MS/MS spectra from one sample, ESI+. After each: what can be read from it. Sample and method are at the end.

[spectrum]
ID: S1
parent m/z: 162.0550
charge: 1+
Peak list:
90.046 Th / 11 "C7H6+•"
106.065 Th / 12 "C7H8N+ (C2O2 lost)"
114.047 Th / 12
133.028 Th / 86 "C8H5O2+ (CH3N lost)"
134.060 Th / 27 "C8H8NO+ (CO lost)"
134.096 Th / 10
142.042 Th / 12
150.046 Th / 35
156.057 Th / 26
162.055 Th / 999 "precursor"
Assignment: Ion formula C9H8NO2+; adduct and structure open. (p = 0.98). Retention 146 s.
Structure candidates, most likely first: 7% 2-(methylcarbamoyl)benzoic acid, CNC(=O)c1ccccc1C(=O)O as [M+H-H2O]+ | 5% N-Methylphthalimide, CN1C(=O)c2ccccc2C1=O as [M+H]+ | 4% Hippuric acid, O=C(O)CNC(=O)c1ccccc1 as [M+H-H2O]+ | 84% none of these

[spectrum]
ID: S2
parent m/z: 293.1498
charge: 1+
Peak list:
149.022 Th / 48
231.150 Th / 41 "C14H19N2O+ (CH2O3 lost)"
247.107 Th / 51
247.146 Th / 67
248.090 Th / 110
249.159 Th / 39 "C14H21N2O2+ (CO2 lost)"
261.124 Th / 90 "C14H17N2O3+ (CH4O lost)"
275.107 Th / 110
275.139 Th / 288 "C15H19N2O3+ (H2O lost)"
293.150 Th / 999 "precursor"
Assignment: Ion formula C15H21N2O4+; adduct and structure open. (p = 0.98). Retention 182 s.

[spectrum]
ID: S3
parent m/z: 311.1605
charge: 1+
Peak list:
87.044 Th / 431 "C4H7O2+"
117.055 Th / 191 "C5H9O3+ (C10H14N2O2 lost)"
152.071 Th / 205 "C8H10NO2+ (C7H13NO3 lost)"
198.076 Th / 248 "C9H12NO4+ (C6H11NO lost)"
202.123 Th / 211 "C13H16NO+ (C2H7NO4 lost)"
220.133 Th / 272 "C13H18NO2+ (C2H5NO3 lost)"
248.128 Th / 405 "C14H18NO3+ (CH5NO2 lost)"
266.139 Th / 999 "C14H20NO4+ (CH3NO lost)"
294.098 Th / 188
294.135 Th / 301
Assignment: Best ion formula, uncertain: C15H23N2O5+. (p = 0.61). Retention 249 s.

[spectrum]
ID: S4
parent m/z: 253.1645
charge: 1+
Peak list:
57.033 Th / 286 "C3H5O+ (C8H20O5 lost)"
69.070 Th / 811 "C5H9+ (C6H16O6 lost)"
75.044 Th / 999 "C3H7O2+ (C8H18O4 lost)"
87.044 Th / 192 "C4H7O2+ (C7H18O4 lost)"
87.080 Th / 339 "C5H11O+ (C6H14O5 lost)"
93.054 Th / 940 "C3H9O3+ (C8H16O3 lost)"
161.117 Th / 447 "C8H17O3+ (C3H8O3 lost)"
180.102 Th / 267
208.097 Th / 834
253.161 Th / 215
Assignment: C11H25O6+; most likely C11H24O6 as [M+H]+. No structure assigned. (p = 0.97). Retention 258 s.

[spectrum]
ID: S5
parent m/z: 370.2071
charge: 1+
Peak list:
87.044 Th / 112 "C4H7O2+"
103.039 Th / 225 "C4H7O3+"
117.055 Th / 999 "C5H9O3+"
133.087 Th / 93 "C6H13O3+"
292.120 Th / 103
310.130 Th / 90
334.209 Th / 86
352.143 Th / 94
352.220 Th / 112
370.204 Th / 288 "precursor"
Assignment: C15H32NO9+; most likely C15H28O9 as [M+NH4]+. No structure assigned. Class: Carboxylic acids and derivatives. (p = 0.94). Retention 325 s.
Structure candidates for C15H28O9 [M+NH4]+, most likely first: 17% COC(=O)CCOCCOCCOCCOCCOCCC(=O)O | 9% COC(=O)CCOCCOCCOCCOCCOCC(=O)OC | 8% CCOC(=O)COCCOCCOCCOCCOCC(=O)OC (in silico) | 4% COC(=O)COCCOCCOCCOCCOCCOC(C)=O | 62% none of these

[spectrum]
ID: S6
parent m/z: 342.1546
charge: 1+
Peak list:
67.054 Th / 281 "C5H7+"
80.049 Th / 999 "C5H6N+"
97.065 Th / 192 "C6H9O+"
98.060 Th / 711 "C5H8NO+"
117.055 Th / 464 "C5H9O3+"
125.060 Th / 241 "C7H9O2+"
158.081 Th / 241 "C7H12NO3+ (C9H12O4 lost)"
160.076 Th / 314 "C10H10NO+ (C6H14O6 lost)"
176.107 Th / 494 "C11H14NO+ (C5H10O6 lost)"
282.134 Th / 649 "C14H20NO5+ (C2H4O2 lost)"
Assignment: Ion formula C16H24NO7+; adduct and structure open. (p = 0.99). Retention 328 s.

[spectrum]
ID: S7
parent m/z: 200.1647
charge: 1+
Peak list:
83.085 Th / 52 "C6H11+ (C5H11NO2 lost)"
100.076 Th / 305 "C5H10NO+ (C6H12O lost)"
100.112 Th / 703 "C6H14N+ (C5H8O2 lost)"
101.060 Th / 99 "C5H9O2+ (C6H13N lost)"
168.102 Th / 118
182.154 Th / 999 "C11H20NO+ (H2O lost)"
200.164 Th / 744 "precursor"
Assignment: C11H22NO2+; most likely C11H21NO2 as [M+H]+. No structure assigned. (p = 0.73). Retention 415 s.
Structure candidates for C11H21NO2 [M+H]+, most likely first: 7% N-cyclohexyl-5-hydroxypentanamide, O=C(CCCCO)NC1CCCCC1 | 3% N-cyclohexyl-4-hydroxypentanamide, CC(O)CCC(=O)NC1CCCCC1 | 90% none of these

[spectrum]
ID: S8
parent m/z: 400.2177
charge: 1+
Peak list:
59.049 Th / 66 "C3H7O+"
89.060 Th / 33
103.039 Th / 28
117.055 Th / 999 "C5H9O3+"
131.070 Th / 55 "C6H11O3+"
133.086 Th / 30
161.081 Th / 56 "C7H13O4+"
190.159 Th / 37
215.167 Th / 104 "C15H21N+•"
383.065 Th / 26
Assignment: C16H34NO10+; most likely C16H30O10 as [M+NH4]+. No structure assigned. Class: Carboxylic acids and derivatives. (p = 0.95). Retention 455 s.
Structure candidates for C16H30O10 [M+NH4]+, most likely first: 47% COC(=O)COCCOCCOCCOCCOCCOCC(=O)OC | 4% O=C(O)CCOCCOCCOCCOCCOCCOCCC(=O)O | 49% none of these

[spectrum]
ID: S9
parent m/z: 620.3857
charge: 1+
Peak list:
59.049 Th / 106 "C3H7O+"
87.044 Th / 64 "C4H7O2+"
89.060 Th / 317 "C4H9O2+"
103.040 Th / 57 "C4H7O3+"
103.076 Th / 43 "C5H11O2+"
117.055 Th / 999 "C5H9O3+"
133.086 Th / 215 "C6H13O3+"
161.082 Th / 66 "C7H13O4+"
Assignment: C27H58NO14+; most likely C27H54O14 as [M+NH4]+. No structure assigned. Class: Carboxylic acids and derivatives. (p = 0.99). Retention 485 s.
Structure candidates for C27H54O14 [M+NH4]+, most likely first: 42% CCOCCOCCOCCOCCOCCOCCOCCOCCOCCOCCOCCOCC(=O)OC | 58% none of these

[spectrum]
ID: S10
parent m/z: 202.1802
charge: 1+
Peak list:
85.101 Th / 67 "C6H13+ (C5H11NO2 lost)"
100.076 Th / 578 "C5H10NO+ (C6H14O lost)"
101.060 Th / 133 "C5H9O2+ (C6H15N lost)"
102.128 Th / 574 "C6H16N+ (C5H8O2 lost)"
170.118 Th / 30
184.170 Th / 999 "C11H22NO+ (H2O lost)"
202.180 Th / 393 "precursor"
Assignment: C11H24NO2+; most likely C11H23NO2 as [M+H]+. No structure assigned. Class: Fatty Acyls. (p = 0.99). Retention 490 s.
Structure candidates for C11H23NO2 [M+H]+, most likely first: 30% N-hexyl-5-hydroxypentanamide, CCCCCCNC(=O)CCCCO | 4% 5-(hexylamino)pentanoic acid, CCCCCCNCCCCC(=O)O | 4% N-hexyl-4-hydroxypentanamide, CCCCCCNC(=O)CCC(C)O | 62% none of these

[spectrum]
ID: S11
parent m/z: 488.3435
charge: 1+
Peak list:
59.049 Th / 270 "C3H7O+"
87.044 Th / 109 "C4H7O2+"
89.060 Th / 999 "C4H9O2+"
101.059 Th / 90 "C5H9O2+"
103.075 Th / 283 "C5H11O2+"
107.071 Th / 79 "C4H11O3+"
117.054 Th / 111 "C5H9O3+"
131.071 Th / 71 "C6H11O3+"
133.086 Th / 599 "C6H13O3+"
147.102 Th / 207 "C7H15O3+"
Assignment: C22H50NO10+; most likely C22H46O10 as [M+NH4]+. No structure assigned. Class: Organooxygen compounds. (p = 0.98). Retention 528 s.
Structure candidates for C22H46O10 [M+NH4]+, most likely first: 28% CCCOCCOCCOCCOCCOCCOCCOCCOCCOCCOC | 11% COCCOCCOCCOCCOCCOCCOCCOCCOCCOC(C)C | 61% none of these

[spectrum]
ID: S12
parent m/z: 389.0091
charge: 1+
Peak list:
166.006 Th / 999 "C8H5ClNO+"
167.013 Th / 90
261.066 Th / 85 "C16H9N2O2+ (C2H2Cl2O2 lost)"
262.074 Th / 266 "C16H10N2O2+•"
290.069 Th / 52
297.043 Th / 243 "C16H10ClN2O2+ (C2HClO2 lost)"
298.051 Th / 709 "C16H11ClN2O2+•"
299.054 Th / 83
317.056 Th / 68
333.020 Th / 94 "C16H11Cl2N2O2+ (C2O2 lost)"
Assignment: C18H11Cl2N2O4+; most likely C18H10Cl2N2O4 as [M+H]+. No structure assigned. (p = 0.95). Retention 583 s.

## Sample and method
Source given for the study: environmental samples
Instrument: Q Exactive
Preparation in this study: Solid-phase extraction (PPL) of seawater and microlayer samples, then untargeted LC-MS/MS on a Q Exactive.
Extract: solid-phase extraction (PPL)
Material: total organic matter
Setting: seaspray mesocosm
Study: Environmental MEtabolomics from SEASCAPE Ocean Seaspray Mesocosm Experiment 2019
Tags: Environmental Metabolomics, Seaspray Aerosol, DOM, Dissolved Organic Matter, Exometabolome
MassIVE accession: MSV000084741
